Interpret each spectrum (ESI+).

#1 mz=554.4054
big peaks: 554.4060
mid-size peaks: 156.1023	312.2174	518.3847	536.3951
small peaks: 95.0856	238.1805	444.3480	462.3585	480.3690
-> Likely formula C31H55NO7 ([M+H]+, ion C31H56NO7+). (p = 0.88). RT = 7.9 min.
Peaks:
- 95.0856 = C7H11+
- 156.1023 = C8H14NO2+
- 238.1805 = C14H24NO2+
- 312.2174 = C17H30NO4+
- 444.3480 = C28H46NO3+
- 462.3585 = C28H48NO4+ loss of C3H8O3
- 480.3690 = C28H50NO5+ loss of C3H6O2
- 518.3847 = C31H52NO5+ loss of 2 H2O
- 536.3951 = C31H54NO6+ loss of H2O
- 554.4060 = C31H56NO7+ precursor

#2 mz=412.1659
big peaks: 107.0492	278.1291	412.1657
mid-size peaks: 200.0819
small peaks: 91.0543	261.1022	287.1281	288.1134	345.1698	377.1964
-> Tentative: Coelenteramide (C25H21N3O3, [M+H]+), OC(Cc1ccc(O)cc1)=Nc1ncc(-c2ccc(O)cc2)nc1Cc1ccccc1, or a close isomer. RT = 7.8 min.
Peaks:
- 91.0543 = C7H7+
- 107.0492 = C7H7O+
- 200.0819 = C11H10N3O+
- 261.1022 = C17H13N2O+
- 278.1291 = C17H16N3O+
- 288.1134 = C18H14N3O+
- 412.1657 = C25H22N3O3+ precursor

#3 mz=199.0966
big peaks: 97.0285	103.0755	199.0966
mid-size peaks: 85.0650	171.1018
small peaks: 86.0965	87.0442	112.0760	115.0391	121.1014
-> Ion formula C10H15O4+; adduct and structure open. (p = 0.99). RT = 7.8 min.
Peaks:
- 85.0650 = C5H9O+
- 97.0285 = C5H5O2+
- 103.0755 = C5H11O2+ loss of C5H4O2
- 115.0391 = C5H7O3+ loss of C5H8O
- 171.1018 = C9H15O3+ loss of CO
- 199.0966 = C10H15O4+ precursor

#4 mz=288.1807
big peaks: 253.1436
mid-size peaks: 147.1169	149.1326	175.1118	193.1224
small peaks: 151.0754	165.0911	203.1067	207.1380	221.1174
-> Likely formula C14H22O5 ([M+NH4]+, ion C14H26NO5+). (p = 0.99). RT = 7.8 min.
Peaks:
- 147.1169 = C11H15+
- 149.1326 = C11H17+
- 151.0754 = C9H11O2+
- 175.1118 = C12H15O+
- 193.1224 = C12H17O2+ loss of C2H9NO3
- 203.1067 = C13H15O2+ loss of CH11NO3
- 207.1380 = C13H19O2+ loss of CH7NO3
- 221.1174 = C13H17O3+ loss of CH9NO2
- 253.1436 = C14H21O4+ loss of H2O + NH3

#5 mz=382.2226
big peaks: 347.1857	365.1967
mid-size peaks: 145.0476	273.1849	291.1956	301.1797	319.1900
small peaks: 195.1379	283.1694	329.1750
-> Likely formula C20H28O6 ([M+NH4]+, ion C20H32NO6+). (p = 1.00). RT = 7.9 min.
Peaks:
- 195.1379 = C12H19O2+
- 273.1849 = C18H25O2+
- 283.1694 = C19H23O2+ loss of CH9NO4
- 291.1956 = C18H27O3+ loss of C2H5NO3
- 301.1797 = C19H25O3+ loss of CH7NO3
- 319.1900 = C19H27O4+ loss of CH5NO2
- 329.1750 = C20H25O4+ loss of 2 H2O + NH3
- 347.1857 = C20H27O5+ loss of H2O + NH3
- 365.1967 = C20H29O6+ loss of NH3

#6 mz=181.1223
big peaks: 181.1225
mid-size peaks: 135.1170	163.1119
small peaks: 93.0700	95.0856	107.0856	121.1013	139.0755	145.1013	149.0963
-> Neutral formula C11H16O2 ([M+H]+); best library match Dihydroactinidiolide, SMILES CC1(C)CCCC2(C)OC(=O)C=C12. RT = 7.8 min.
Peaks:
- 93.0700 = C7H9+ loss of C4H8O2
- 95.0856 = C7H11+ loss of C4H6O2
- 107.0856 = C8H11+ loss of C3H6O2
- 121.1013 = C9H13+ loss of C2H4O2
- 135.1170 = C10H15+ loss of CH2O2
- 139.0755 = C8H11O2+ loss of C3H6
- 145.1013 = C11H13+ loss of 2 H2O
- 163.1119 = C11H15O+ loss of H2O
- 181.1225 = C11H17O2+ precursor

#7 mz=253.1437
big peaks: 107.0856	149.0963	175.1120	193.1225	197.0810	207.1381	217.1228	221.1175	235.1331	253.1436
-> Ion formula C14H21O4+; adduct and structure open. (p = 1.00) Co-elutes with scan 4, which gives this ion as a fragment: possibly formed in the source. RT = 7.8 min.
Peaks:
- 107.0856 = C8H11+
- 149.0963 = C10H13O+
- 175.1120 = C12H15O+ loss of C2H6O3
- 193.1225 = C12H17O2+ loss of C2H4O2
- 197.0810 = C10H13O4+ loss of C4H8
- 207.1381 = C13H19O2+ loss of CH2O2
- 217.1228 = C14H17O2+ loss of 2 H2O
- 221.1175 = C13H17O3+ loss of CH4O
- 235.1331 = C14H19O3+ loss of H2O
- 253.1436 = C14H21O4+ precursor

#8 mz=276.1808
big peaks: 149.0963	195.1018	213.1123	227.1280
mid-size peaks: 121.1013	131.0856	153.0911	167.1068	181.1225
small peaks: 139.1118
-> Likely formula C13H22O5 ([M+NH4]+, ion C13H26NO5+). (p = 0.96). RT = 7.8 min.
Peaks:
- 121.1013 = C9H13+
- 131.0856 = C10H11+
- 139.1118 = C9H15O+
- 149.0963 = C10H13O+
- 167.1068 = C10H15O2+
- 181.1225 = C11H17O2+ loss of C2H9NO3
- 195.1018 = C11H15O3+ loss of C2H11NO2
- 213.1123 = C11H17O4+ loss of C2H9NO
- 227.1280 = C12H19O4+ loss of CH7NO
Ranked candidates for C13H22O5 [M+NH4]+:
- dimethyl 4-oxoundecanedioate, COC(=O)CCCCCCC(=O)CCC(=O)OC, p=0.43
- dimethyl 6-oxoundecanedioate, COC(=O)CCCCC(=O)CCCCC(=O)OC, p=0.09
- dimethyl 5-oxoundecanedioate, COC(=O)CCCCCC(=O)CCCC(=O)OC, p=0.06
- dimethyl 2-(4-oxobutyl)heptanedioate, COC(=O)CCCCC(CCCC=O)C(=O)OC, p=0.06
- something else, p=0.36

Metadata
Source given for the study: Ocean Environmental Samples
Mass spectrometer: Q Exactive
Run details: method: Q Exactive LC-MS
Project: 220420 PlumesBlooms EnvMetabOrbi
Keywords: Ocean
MassIVE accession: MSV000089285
